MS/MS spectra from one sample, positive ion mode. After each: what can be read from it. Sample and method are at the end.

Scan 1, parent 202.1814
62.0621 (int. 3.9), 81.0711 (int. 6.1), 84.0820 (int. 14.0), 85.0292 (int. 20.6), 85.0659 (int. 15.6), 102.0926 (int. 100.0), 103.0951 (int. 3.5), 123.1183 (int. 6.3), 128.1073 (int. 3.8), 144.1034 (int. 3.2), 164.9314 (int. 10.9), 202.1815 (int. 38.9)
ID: Level 3: C11H23NO2 | [M+H]+ | 4-Hydroxy-1-(2-hydroxyethyl)-2,2,6,6-tetramethylpiperidine or isomer | CC1(C)CC(O)CC(C)(C)N1CCO. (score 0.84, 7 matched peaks). Observed at 0.3 min.
Peaks:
81.0711 C6H9+
84.0820 C5H10N+
85.0659 C5H9O+
102.0926 C5H12NO+
123.1183 C9H15+ (loss of C2H9NO2)
128.1073 C7H14NO+ (loss of C4H10O)
202.1815 C11H24NO2+ precursor

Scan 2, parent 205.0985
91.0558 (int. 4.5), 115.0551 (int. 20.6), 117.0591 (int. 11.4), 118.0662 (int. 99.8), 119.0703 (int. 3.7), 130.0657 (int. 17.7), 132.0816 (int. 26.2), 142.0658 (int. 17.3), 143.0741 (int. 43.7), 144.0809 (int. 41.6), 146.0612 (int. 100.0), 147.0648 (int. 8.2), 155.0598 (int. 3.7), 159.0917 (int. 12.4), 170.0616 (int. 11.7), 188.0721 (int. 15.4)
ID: [M+H]+ of Tryptophan (C11H12N2O2); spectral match. NC(Cc1c[nH]c2ccccc12)C(=O)O. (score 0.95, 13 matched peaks). Observed at 0.9 min.
Peaks:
91.0558 C7H7+
115.0551 C9H7+ (loss of C2H6N2O2)
117.0591 C8H7N+•
118.0662 C8H8N+ (piece *c1c[nH]c2ccccc12)
130.0657 C9H8N+ indolylmethyl (quinolinium)
132.0816 C9H10N+ (piece *Cc1c[nH]c2ccccc12)
142.0658 C10H8N+ (loss of CH5NO2)
143.0741 C10H9N+•
146.0612 C9H8NO+ (loss of C2H5NO)
170.0616 C11H8NO+ (loss of H2O + NH3)
188.0721 C11H10NO2+ (loss of NH3)

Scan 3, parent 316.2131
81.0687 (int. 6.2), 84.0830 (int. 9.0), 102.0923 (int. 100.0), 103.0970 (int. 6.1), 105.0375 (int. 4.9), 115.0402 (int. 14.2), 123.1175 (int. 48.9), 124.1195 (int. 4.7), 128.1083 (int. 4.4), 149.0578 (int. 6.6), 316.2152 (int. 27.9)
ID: C16H30NO5+; most likely C16H29NO5 as [M+H]+. No structure assigned. Observed at 2.3 min.
Peaks:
102.0923 C5H12NO+
115.0402 C5H7O3+
123.1175 C9H15+
128.1083 C7H14NO+
316.2152 C16H30NO5+ precursor
Possible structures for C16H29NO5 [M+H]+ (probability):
0.11 COC(=O)CCC(=O)OCCN1C(C)(C)CC(O)CC1(C)C
0.03 CC1(C)CC(OC(=O)CCCC(=O)O)CC(C)(C)N1CCO (in silico)
0.03 COC(=O)CCC(=O)OC1CC(C)(C)N(CCO)C(C)(C)C1 (in silico)
0.83 none of these

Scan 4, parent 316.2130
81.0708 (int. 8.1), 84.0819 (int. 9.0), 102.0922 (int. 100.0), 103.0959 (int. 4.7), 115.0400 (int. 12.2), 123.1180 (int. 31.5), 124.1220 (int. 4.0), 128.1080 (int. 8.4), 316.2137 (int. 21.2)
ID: C16H30NO5+; most likely C16H29NO5 as [M+H]+. No structure assigned. Observed at 2.3 min.
Peaks:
81.0708 C6H9+
84.0819 C5H10N+
102.0922 C5H12NO+
115.0400 C5H7O3+
123.1180 C9H15+
128.1080 C7H14NO+
316.2137 C16H30NO5+ precursor
Possible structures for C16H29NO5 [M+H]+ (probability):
0.11 COC(=O)CCC(=O)OCCN1C(C)(C)CC(O)CC1(C)C
0.03 CC1(C)CC(OC(=O)CCCC(=O)O)CC(C)(C)N1CCO (in silico)
0.03 COC(=O)CCC(=O)OC1CC(C)(C)N(CCO)C(C)(C)C1 (in silico)
0.83 none of these

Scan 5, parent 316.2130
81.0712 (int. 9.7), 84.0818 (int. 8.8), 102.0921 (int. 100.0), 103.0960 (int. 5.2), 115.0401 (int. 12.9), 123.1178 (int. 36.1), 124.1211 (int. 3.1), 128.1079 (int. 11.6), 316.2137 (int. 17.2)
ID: C16H30NO5+; most likely C16H29NO5 as [M+H]+. No structure assigned. Class: Fatty Acyls. Observed at 2.3 min.
Peaks:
81.0712 C6H9+
84.0818 C5H10N+
102.0921 C5H12NO+
115.0401 C5H7O3+
123.1178 C9H15+
128.1079 C7H14NO+
316.2137 C16H30NO5+ precursor
Possible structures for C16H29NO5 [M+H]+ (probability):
0.11 COC(=O)CCC(=O)OCCN1C(C)(C)CC(O)CC1(C)C
0.03 CC1(C)CC(OC(=O)CCCC(=O)O)CC(C)(C)N1CCO (in silico)
0.03 COC(=O)CCC(=O)OC1CC(C)(C)N(CCO)C(C)(C)C1 (in silico)
0.83 none of these

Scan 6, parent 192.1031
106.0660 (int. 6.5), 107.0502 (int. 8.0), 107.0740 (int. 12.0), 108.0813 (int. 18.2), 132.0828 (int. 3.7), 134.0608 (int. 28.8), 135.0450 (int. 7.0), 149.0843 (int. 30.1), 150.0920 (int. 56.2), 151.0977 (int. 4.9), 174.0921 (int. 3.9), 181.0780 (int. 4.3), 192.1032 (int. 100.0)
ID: Ion formula C11H14NO2+; adduct and structure open. Observed at 2.4 min.
Peaks:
106.0660 C7H8N+ (loss of C4H6O2)
107.0502 C7H7O+ (loss of C4H7NO)
107.0740 C7H9N+•
108.0813 C7H10N+ (loss of C4H4O2)
132.0828 C9H10N+ (loss of C2H4O2)
134.0608 C8H8NO+ (loss of C3H6O)
135.0450 C8H7O2+ (loss of C3H7N)
149.0843 C9H11NO+•
150.0920 C9H12NO+ (loss of C2H2O)
174.0921 C11H12NO+ (loss of H2O)
192.1032 C11H14NO2+ precursor

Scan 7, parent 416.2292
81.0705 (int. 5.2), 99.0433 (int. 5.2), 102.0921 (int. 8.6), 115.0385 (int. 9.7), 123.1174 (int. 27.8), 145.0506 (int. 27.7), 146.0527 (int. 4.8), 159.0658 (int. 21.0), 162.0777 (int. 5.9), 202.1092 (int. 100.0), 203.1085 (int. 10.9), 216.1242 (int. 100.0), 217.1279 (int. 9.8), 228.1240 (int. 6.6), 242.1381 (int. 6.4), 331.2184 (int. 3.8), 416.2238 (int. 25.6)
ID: C20H34NO8+; most likely C20H33NO8 as [M+H]+. No structure assigned. Observed at 2.9 min.
Peaks:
81.0705 C6H9+
102.0921 C5H12NO+
123.1174 C9H15+
145.0506 C6H9O4+
159.0658 C7H11O4+
162.0777 C6H12NO4+
202.1092 C9H16NO4+
203.1085 C13H15O2+
216.1242 C10H18NO4+
228.1240 C11H18NO4+

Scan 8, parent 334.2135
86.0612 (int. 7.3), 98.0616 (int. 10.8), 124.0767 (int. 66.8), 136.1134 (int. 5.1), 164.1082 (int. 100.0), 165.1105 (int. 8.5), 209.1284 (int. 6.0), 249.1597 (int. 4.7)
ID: C18H28N3O3+; most likely C18H27N3O3 as [M+H]+. No structure assigned. Observed at 3.0 min.
Peaks:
86.0612 C4H8NO+
98.0616 C5H8NO+
124.0767 C7H10NO+
136.1134 C9H14N+
164.1082 C10H14NO+
Possible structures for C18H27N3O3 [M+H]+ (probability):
0.07 O=C1CCCN1C=CCC(CCN1CCCC1=O)N1CCCC1=O (in silico)
0.03 O=C1CCCN1C1CC(N2CCCC2=O)CC(N2CCCC2=O)C1 (in silico)
0.90 none of these

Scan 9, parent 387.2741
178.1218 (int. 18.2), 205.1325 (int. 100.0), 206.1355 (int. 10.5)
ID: Ion formula C20H36N4NaO2+; adduct and structure open. Observed at 3.7 min.
Peaks:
178.1218 C9H17NNaO+
205.1325 C10H18N2NaO+

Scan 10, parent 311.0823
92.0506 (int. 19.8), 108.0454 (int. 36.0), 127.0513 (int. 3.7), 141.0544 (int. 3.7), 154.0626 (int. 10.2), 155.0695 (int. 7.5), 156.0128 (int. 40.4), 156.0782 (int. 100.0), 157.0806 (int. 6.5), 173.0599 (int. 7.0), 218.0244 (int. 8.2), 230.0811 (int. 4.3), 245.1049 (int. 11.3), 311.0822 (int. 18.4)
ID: Ion formula C12H15N4O4S+; adduct and structure open. Observed at 3.8 min.
Peaks:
92.0506 C6H6N+
108.0454 C6H6NO+
154.0626 C6H8N3O2+
156.0128 C6H6NO2S+
156.0782 C6H10N3O2+
218.0244 C6H8N3O4S+ (loss of C6H7N)
245.1049 C12H13N4O2+ (loss of H2O2S)
311.0822 C12H15N4O4S+ precursor

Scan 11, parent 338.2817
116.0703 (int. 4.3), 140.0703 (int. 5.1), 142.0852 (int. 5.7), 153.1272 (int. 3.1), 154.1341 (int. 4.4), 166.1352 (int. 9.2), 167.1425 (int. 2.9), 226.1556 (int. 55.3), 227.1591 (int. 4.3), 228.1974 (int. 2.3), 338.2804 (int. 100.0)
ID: No annotation. Observed at 5.0 min.

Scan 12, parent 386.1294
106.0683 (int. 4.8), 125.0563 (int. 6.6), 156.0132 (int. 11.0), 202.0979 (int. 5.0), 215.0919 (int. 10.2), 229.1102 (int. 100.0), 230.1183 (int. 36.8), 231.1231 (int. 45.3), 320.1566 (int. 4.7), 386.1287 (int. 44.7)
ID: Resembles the [M+H]+ spectrum of Sulfapyrazole (Cc1cc(NS(=O)(=O)c2ccc(N)cc2)n(-c2ccccc2)n1, m/z 329.1067); the precursor differs by +C2H3NO. That gives C18H19N5O3S ([M+H]+). The formula is firmer than the structure. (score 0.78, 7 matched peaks). Observed at 5.3 min.
Peaks:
156.0132 C6H6NO2S+
215.0919 C14H15S+
229.1102 C12H13N4O+
231.1231 C15H19S+
386.1287 C18H20N5O3S+ precursor

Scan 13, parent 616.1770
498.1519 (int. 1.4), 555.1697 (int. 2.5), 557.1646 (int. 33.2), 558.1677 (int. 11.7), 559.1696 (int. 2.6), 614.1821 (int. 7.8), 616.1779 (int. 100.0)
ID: No confident match or formula. Observed at 5.6 min.

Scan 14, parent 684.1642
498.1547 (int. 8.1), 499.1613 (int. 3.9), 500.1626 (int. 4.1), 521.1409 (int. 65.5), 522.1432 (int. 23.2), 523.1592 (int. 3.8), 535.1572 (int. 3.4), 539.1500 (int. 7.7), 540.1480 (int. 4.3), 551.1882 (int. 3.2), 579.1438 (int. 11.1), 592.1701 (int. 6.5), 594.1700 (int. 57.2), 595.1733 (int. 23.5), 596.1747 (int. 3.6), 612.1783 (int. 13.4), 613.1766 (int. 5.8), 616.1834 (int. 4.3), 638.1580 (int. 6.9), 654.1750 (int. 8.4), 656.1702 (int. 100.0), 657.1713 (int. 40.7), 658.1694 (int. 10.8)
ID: Not annotated. Observed at 5.7 min.

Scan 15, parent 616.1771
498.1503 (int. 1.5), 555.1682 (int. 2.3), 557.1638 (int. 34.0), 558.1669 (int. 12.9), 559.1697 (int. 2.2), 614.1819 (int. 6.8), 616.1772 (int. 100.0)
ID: No confident match or formula. Observed at 5.7 min.

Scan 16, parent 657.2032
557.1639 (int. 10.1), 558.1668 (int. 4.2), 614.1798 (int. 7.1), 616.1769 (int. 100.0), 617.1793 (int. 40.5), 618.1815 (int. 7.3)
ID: Formula only (level 4): ion C32H27F2N8O6+; adduct uncertain. Observed at 5.8 min.
Peaks:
616.1769 C30H24F2N7O6+ (loss of C2H3N)

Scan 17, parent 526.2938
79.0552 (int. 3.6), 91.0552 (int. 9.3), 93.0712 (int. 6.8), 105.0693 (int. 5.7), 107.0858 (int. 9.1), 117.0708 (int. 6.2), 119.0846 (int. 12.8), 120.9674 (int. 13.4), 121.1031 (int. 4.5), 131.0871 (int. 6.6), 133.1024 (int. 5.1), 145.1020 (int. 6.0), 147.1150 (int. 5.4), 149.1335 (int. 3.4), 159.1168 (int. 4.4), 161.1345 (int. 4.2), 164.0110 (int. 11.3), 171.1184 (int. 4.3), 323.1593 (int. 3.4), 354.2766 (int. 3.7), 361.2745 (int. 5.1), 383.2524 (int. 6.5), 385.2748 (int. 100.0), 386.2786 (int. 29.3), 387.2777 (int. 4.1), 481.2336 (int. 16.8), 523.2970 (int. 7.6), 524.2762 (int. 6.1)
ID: lysophosphatidylethanolamine; LPE 22:6; C27H44NO7P; [M+H]+. Observed at 6.1 min.
Peaks:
91.0552 C7H7+
93.0712 C7H9+
107.0858 C8H11+
117.0708 C9H9+
121.1031 C9H13+
131.0871 C10H11+
133.1024 C10H13+
145.1020 C11H13+
161.1345 C12H17+
171.1184 C13H15+

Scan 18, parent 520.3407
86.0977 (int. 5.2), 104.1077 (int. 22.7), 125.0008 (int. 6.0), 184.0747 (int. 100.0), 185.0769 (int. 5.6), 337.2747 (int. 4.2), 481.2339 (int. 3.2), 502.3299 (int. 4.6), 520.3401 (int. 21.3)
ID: lysophosphatidylcholine; LPC 18:2; C26H50NO7P; [M+H]+. Double-bond position and branching are not determined. Observed at 6.2 min.
Peaks:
86.0977 C5H12N+
104.1077 C5H14NO+
125.0008 C2H6O4P+
184.0747 C5H15NO4P+
337.2747 C21H37O3+
520.3401 C26H51NO7P+ precursor

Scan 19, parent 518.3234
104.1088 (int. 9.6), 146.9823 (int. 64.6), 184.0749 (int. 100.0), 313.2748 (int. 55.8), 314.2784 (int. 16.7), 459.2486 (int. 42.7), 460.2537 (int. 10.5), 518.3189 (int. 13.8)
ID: Ion formula C24H50NNaO7P+; adduct and structure open. Observed at 6.3 min.
Peaks:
104.1088 C5H14NO+
146.9823 C2H5NaO4P+
313.2748 C19H37O3+

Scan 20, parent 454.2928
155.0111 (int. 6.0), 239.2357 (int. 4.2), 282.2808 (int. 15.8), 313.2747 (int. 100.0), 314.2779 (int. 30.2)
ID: Lipid: LPE 16:0 (C21H44NO7P, [M+H]+). Observed at 6.3 min.
Peaks:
155.0111 C3H8O5P+
282.2808 C18H36NO+
313.2747 C19H37O3+

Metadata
Sample origin: Mus musculus
MS platform: impact
Preparation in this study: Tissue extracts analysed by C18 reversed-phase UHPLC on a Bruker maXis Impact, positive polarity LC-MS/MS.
Method: C18 RP-UHPLC positive maXis Impact
Treatment: Trichomonas colonization
Material: vagina
Keywords: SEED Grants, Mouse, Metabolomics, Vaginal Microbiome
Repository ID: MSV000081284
